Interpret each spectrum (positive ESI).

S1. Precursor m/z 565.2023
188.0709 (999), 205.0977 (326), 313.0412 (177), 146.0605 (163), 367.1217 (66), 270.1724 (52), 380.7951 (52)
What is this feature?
Unknown. It comes off at 58 s.

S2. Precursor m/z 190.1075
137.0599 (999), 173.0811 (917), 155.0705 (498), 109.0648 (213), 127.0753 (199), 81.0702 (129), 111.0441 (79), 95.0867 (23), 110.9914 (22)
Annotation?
Ion formula C8H16NO4+; adduct and structure open. It comes off at 65 s.
Annotated peaks: 173.0811 C8H13O4+ (NH3 lost) | 155.0705 C8H11O3+ (H2O + NH3 lost) | 137.0599 C8H9O2+ (2 H2O + NH3 lost) | 127.0753 C7H11O2+ (CH5NO2 lost) | 111.0441 C6H7O2+ (C2H9NO2 lost) | 109.0648 C7H9O+ (CH7NO3 lost) | 81.0702 C6H9+ (C2H7NO4 lost)

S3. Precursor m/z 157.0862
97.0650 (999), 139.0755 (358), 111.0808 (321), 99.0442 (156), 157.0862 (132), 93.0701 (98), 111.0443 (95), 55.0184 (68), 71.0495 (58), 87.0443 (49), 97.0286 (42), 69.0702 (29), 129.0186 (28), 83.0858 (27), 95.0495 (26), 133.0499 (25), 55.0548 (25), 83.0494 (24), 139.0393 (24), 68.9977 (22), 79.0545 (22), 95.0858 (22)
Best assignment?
Ion formula C8H13O3+; adduct and structure open. It comes off at 42 s.
Annotated peaks: 157.0862 C8H13O3+ (precursor) | 139.0755 C8H11O2+ (H2O lost) | 111.0808 C7H11O+ (CH2O2 lost) | 111.0443 C6H7O2+ (C2H6O lost) | 99.0442 C5H7O2+ (C3H6O lost) | 97.0650 C6H9O+ (C2H4O2 lost) | 97.0286 C5H5O2+ (C3H8O lost) | 93.0701 C7H9+ (CH2O2 + H2O lost) | 87.0443 C4H7O2+ (C4H6O lost) | 71.0495 C4H7O+ (C4H6O2 lost) | 55.0184 C3H3O+ (C5H10O2 lost)

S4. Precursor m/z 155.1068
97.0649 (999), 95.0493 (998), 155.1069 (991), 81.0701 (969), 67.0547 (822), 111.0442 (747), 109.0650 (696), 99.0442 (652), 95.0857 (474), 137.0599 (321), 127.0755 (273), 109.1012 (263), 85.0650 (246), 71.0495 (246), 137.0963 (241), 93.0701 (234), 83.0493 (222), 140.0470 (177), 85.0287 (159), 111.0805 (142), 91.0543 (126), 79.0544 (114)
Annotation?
Ion formula C9H15O2+; adduct and structure open. It comes off at 68 s.
Annotated peaks: 155.1069 C9H15O2+ (precursor) | 137.0963 C9H13O+ (H2O lost) | 127.0755 C7H11O2+ (C2H4 lost) | 111.0805 C7H11O+ (C2H4O lost) | 111.0442 C6H7O2+ (C3H8 lost) | 109.1012 C8H13+ (CH2O2 lost) | 109.0650 C7H9O+ (C2H6O lost) | 99.0442 C5H7O2+ (C4H8 lost) | 97.0649 C6H9O+ (C3H6O lost) | 95.0857 C7H11+ (C2H4O2 lost) | 95.0493 C6H7O+ (C3H8O lost) | 93.0701 C7H9+ (C2H6O2 lost) | 91.0543 C7H7+ (C2H8O2 lost) | 85.0650 C5H9O+ (C4H6O lost) | 85.0287 C4H5O2+ (C5H10 lost) | 83.0493 C5H7O+ (C4H8O lost) | 81.0701 C6H9+ (C3H6O2 lost) | 79.0544 C6H7+ (C3H8O2 lost) | 71.0495 C4H7O+ (C5H8O lost) | 67.0547 C5H7+ (C4H8O2 lost)

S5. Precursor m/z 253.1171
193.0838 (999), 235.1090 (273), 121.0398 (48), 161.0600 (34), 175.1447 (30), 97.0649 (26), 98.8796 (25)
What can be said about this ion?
Not annotated. It comes off at 67 s.

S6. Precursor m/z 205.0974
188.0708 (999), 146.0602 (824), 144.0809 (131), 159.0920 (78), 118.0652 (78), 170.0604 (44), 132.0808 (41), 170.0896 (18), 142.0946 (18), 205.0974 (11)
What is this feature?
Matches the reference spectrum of Tryptophan. Formula C11H12N2O2, ion [M+H]+, structure NC(Cc1c[nH]c2ccccc12)C(=O)O. The spectrum does not separate it from O=C(O)CNCc1c[nH]c2ccccc12. Belongs to Indoles and derivatives. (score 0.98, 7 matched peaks). It comes off at 46 s.
Annotated peaks: 205.0974 C11H13N2O2+ (precursor) | 188.0708 C11H10NO2+ (NH3 lost) | 170.0604 C11H8NO+ (H2O + NH3 lost) | 159.0920 C10H11N2+ (CH2O2 lost) | 146.0602 C9H8NO+ (C2H5NO lost) | 144.0809 C10H10N+ (CH3NO2 lost) | 132.0808 C9H10N+ (C2H3NO2 lost) | 118.0652 C8H8N+ (C3H5NO2 lost)

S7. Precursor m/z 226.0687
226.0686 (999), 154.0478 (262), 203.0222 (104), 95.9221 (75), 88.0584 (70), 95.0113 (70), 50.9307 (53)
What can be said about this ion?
Not annotated. It comes off at 47 s.

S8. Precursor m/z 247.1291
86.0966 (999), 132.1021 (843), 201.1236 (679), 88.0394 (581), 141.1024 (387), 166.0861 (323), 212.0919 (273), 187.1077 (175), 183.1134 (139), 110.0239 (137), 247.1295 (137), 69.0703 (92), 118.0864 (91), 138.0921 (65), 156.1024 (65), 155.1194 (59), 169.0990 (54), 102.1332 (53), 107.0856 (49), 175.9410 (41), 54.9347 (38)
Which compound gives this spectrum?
C10H18N2O5, [M+H]+: aspartylleucine or an isomer (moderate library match). CC(C)CC(NC(=O)C(N)CC(=O)O)C(=O)O. Class: Organic acids and derivatives > Carboxylic acids and derivatives. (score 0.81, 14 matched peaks). It comes off at 37 s.
Annotated peaks: 247.1295 C10H19N2O5+ (precursor) | 212.0919 C10H14NO4+ (H2O + NH3 lost) | 201.1236 C9H17N2O3+ (CH2O2 lost) | 187.1077 C8H15N2O3+ (C2H4O2 lost) | 183.1134 C9H15N2O2+ (CH2O2 + H2O lost) | 166.0861 C9H12NO2+ (CH7NO3 lost) | 156.1024 C8H14NO2+ (C2H5NO3 lost) | 141.1024 C7H13N2O+ (C3H6O4 lost) | 132.1021 C6H14NO2+ (C4H5NO3 lost) | 110.0239 C5H4NO2+ (C5H15NO3 lost) | 88.0394 C3H6NO2+ (C7H13NO3 lost) | 86.0966 C5H12N+ (C5H7NO5 lost) | 69.0703 C5H9+ (C5H10N2O5 lost)

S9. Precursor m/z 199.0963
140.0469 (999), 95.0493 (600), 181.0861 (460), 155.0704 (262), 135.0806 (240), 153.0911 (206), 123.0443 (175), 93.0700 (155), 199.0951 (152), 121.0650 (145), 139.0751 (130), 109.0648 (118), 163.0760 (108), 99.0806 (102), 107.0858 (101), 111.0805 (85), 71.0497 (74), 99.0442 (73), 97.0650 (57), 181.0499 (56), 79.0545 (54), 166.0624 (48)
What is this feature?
Ion formula C10H15O4+; adduct and structure open. This ion alone may not settle the call. It comes off at 56 s.
Annotated peaks: 199.0951 C10H15O4+ (precursor) | 181.0861 C10H13O3+ (H2O lost) | 163.0760 C10H11O2+ (2 H2O lost) | 155.0704 C8H11O3+ (C2H4O lost) | 153.0911 C9H13O2+ (CH2O2 lost) | 140.0469 C7H8O3+• | 139.0751 C8H11O2+ (C2H4O2 lost) | 135.0806 C9H11O+ (CH2O2 + H2O lost) | 123.0443 C7H7O2+ (C3H8O2 lost) | 121.0650 C8H9O+ (C2H6O3 lost) | 111.0805 C7H11O+ (C3H4O3 lost) | 109.0648 C7H9O+ (C3H6O3 lost) | 107.0858 C8H11+ (C2H4O4 lost) | 99.0806 C6H11O+ (C4H4O3 lost) | 99.0442 C5H7O2+ (C5H8O2 lost) | 97.0650 C6H9O+ (C4H6O3 lost) | 95.0493 C6H7O+ (C4H8O3 lost) | 93.0700 C7H9+ (C3H6O4 lost) | 79.0545 C6H7+ (C4H8O4 lost) | 71.0497 C4H7O+ (C6H8O3 lost)

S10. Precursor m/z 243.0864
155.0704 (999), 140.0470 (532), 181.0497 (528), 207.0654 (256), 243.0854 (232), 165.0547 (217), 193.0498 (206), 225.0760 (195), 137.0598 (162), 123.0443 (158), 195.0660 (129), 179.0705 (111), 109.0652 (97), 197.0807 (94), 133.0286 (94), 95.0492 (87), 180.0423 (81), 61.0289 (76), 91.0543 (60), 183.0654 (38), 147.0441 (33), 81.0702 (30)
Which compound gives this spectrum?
Ion C11H15O6+, likely [M+H]+ of C11H14O6; structure open. Class: Organooxygen compounds. It comes off at 59 s.
Possible structures for C11H14O6 [M+H]+ (probability): 2,3-dihydroxy-1-(4-hydroxy-3,5-dimethoxyphenyl)propan-1-one, COc1cc(C(=O)C(O)CO)cc(OC)c1O (0.48) | methyl 2-hydroxy-2-(4-hydroxy-3,5-dimethoxyphenyl)acetate, COC(=O)C(O)c1cc(OC)c(O)c(OC)c1 (0.04) | something else (0.48)
Annotated peaks: 243.0854 C11H15O6+ (precursor) | 225.0760 C11H13O5+ (H2O lost) | 207.0654 C11H11O4+ (2 H2O lost) | 197.0807 C10H13O4+ (CH2O2 lost) | 195.0660 C10H11O4+ (CH4O2 lost) | 193.0498 C10H9O4+ (CH6O2 lost) | 181.0497 C9H9O4+ (C2H6O2 lost) | 179.0705 C10H11O3+ (CH2O2 + H2O lost) | 165.0547 C9H9O3+ (C2H6O3 lost) | 155.0704 C8H11O3+ (C3H4O3 lost) | 140.0470 C7H8O3+• | 137.0598 C8H9O2+ (C3H6O4 lost) | 133.0286 C8H5O2+ (C3H10O4 lost) | 123.0443 C7H7O2+ (C4H8O4 lost) | 109.0652 C7H9O+ (C4H6O5 lost) | 95.0492 C6H7O+ (C5H8O5 lost) | 91.0543 C7H7+ (C4H8O6 lost) | 61.0289 C2H5O2+ (C9H10O4 lost)

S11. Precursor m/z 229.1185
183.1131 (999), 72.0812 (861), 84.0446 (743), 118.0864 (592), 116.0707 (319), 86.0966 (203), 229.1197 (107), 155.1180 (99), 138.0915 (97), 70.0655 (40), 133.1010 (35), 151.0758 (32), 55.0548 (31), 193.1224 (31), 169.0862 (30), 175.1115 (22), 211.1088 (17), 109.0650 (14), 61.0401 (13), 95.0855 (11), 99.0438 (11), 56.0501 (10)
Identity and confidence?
Ion formula C10H17N2O4+; adduct and structure open. Class: Carboxylic acids and derivatives. It comes off at 54 s.
Possible structures for C10H16N2O4 [M+H]+ (probability): Pyroglutamylvaline, CC(C)C(NC(=O)C1CCC(=O)N1)C(=O)O (0.29) | 3-(3,6-dioxo-5-propan-2-ylpiperazin-2-yl)propanoic acid, CC(C)C1NC(=O)C(CCC(=O)O)NC1=O (0.07) | something else (0.64)
Annotated peaks: 229.1197 C10H17N2O4+ (precursor) | 183.1131 C9H15N2O2+ (CH2O2 lost) | 155.1180 C8H15N2O+ (C2H2O3 lost) | 138.0915 C8H12NO+ (C2H5NO3 lost) | 118.0864 C5H12NO2+ (C5H5NO2 lost) | 116.0707 C5H10NO2+ (C5H7NO2 lost) | 86.0966 C5H12N+ (C5H5NO4 lost) | 84.0446 C4H6NO+ (C6H11NO3 lost) | 72.0812 C4H10N+ (C6H7NO4 lost) | 70.0655 C4H8N+ (C6H9NO4 lost)

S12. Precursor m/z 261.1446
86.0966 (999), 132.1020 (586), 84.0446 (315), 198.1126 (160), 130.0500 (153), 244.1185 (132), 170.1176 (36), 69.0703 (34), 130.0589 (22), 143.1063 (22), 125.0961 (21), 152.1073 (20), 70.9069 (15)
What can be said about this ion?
gamma-Glutamylleucine, C11H20N2O5, [M+H]+, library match (level 2). SMILES CC(C)CC(N=C(O)CCC(N)C(=O)O)C(=O)O Stereochemistry is not determined. Class: Organic acids and derivatives / Carboxylic acids and derivatives. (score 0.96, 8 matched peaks). It comes off at 44 s.
Annotated peaks: 244.1185 C11H18NO5+ (NH3 lost) | 198.1126 C10H16NO3+ (CH5NO2 lost) | 170.1176 C9H16NO2+ (C2H5NO3 lost) | 152.1073 C9H14NO+ (C2H7NO4 lost) | 132.1020 C6H14NO2+ (C5H7NO3 lost) | 130.0500 C5H8NO3+ (C6H13NO2 lost) | 86.0966 C5H12N+ (C6H9NO5 lost) | 84.0446 C4H6NO+ (C7H15NO4 lost)

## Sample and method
Source: Homo sapiens
MS platform: Q Exactive
Material: skin swab
Dataset: Pharm vs Control Skin study
Keywords: Skin, Metabolomics, Drugs
Accession: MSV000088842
